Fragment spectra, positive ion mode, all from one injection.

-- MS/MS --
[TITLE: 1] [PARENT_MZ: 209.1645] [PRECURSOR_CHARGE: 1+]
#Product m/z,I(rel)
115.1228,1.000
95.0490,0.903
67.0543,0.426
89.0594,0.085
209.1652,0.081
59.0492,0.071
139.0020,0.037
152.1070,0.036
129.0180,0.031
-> Ion C12H21N2O+, likely [M+H]+ of C12H20N2O; structure open. Confidence 0.98. Eluted at 2.3 min.
Peaks:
- 59.0492: C3H7O+ loss of C9H14N2
- 67.0543: C5H7+ loss of C7H14N2O
- 95.0490: C6H7O+ loss of C6H14N2
- 115.1228: C6H15N2+ loss of C6H6O
- 209.1652: precursor
Ranked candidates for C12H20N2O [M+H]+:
- 1-(2,6-dimethylpiperazin-1-yl)hexa-2,4-dien-1-one, CC=CC=CC(=O)N1C(C)CNCC1C: 0.14
- 1-[(2R,5S)-2,5-dimethylpiperazin-1-yl]hexa-2,4-dien-1-one, CC=CC=CC(=O)N1CC(C)NCC1C: 0.11
- 1-(3,5-dimethylpiperazin-1-yl)hexa-2,4-dien-1-one, CC=CC=CC(=O)N1CC(C)NC(C)C1: 0.04
- other: 0.71

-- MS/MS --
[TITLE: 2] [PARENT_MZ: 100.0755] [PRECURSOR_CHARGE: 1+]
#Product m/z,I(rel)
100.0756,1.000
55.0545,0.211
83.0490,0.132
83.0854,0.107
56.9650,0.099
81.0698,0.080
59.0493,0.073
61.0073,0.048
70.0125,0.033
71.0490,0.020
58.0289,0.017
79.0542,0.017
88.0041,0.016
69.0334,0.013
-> Ion formula C5H10NO+; adduct and structure open. Confidence 0.97. Eluted at 2.3 min.
Peaks:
- 55.0545: C4H7+ loss of CH3NO
- 58.0289: C2H4NO+ loss of C3H6
- 59.0493: C3H7O+ loss of C2H3N
- 69.0334: C4H5O+ loss of CH5N
- 71.0490: C4H7O+ loss of CH3N
- 83.0490: C5H7O+ loss of NH3
- 100.0756: precursor

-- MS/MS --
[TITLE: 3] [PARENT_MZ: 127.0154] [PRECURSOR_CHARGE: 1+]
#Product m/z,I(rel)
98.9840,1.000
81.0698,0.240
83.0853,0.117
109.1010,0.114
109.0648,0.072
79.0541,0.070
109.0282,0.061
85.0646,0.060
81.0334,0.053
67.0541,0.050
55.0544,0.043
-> Ion C2H8O4P+, likely [M+H]+ of C2H7O4P; structure open. Confidence 0.94. Eluted at 2.4 min.
Peaks:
- 98.9840: H4O4P+ loss of C2H4
Ranked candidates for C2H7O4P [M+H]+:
- Ethyl dihydrogen phosphate, CCOP(=O)(O)O: 0.43
- other: 0.57

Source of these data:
Listed for the study as a whole: Aspergillaceae sp., Meruliaceae sp.
Acquired on: Q Exactive Plus
Method: reverse phase LC-MS/MS, Q Exactive Plus
Extract: ethanol swab extract
Material: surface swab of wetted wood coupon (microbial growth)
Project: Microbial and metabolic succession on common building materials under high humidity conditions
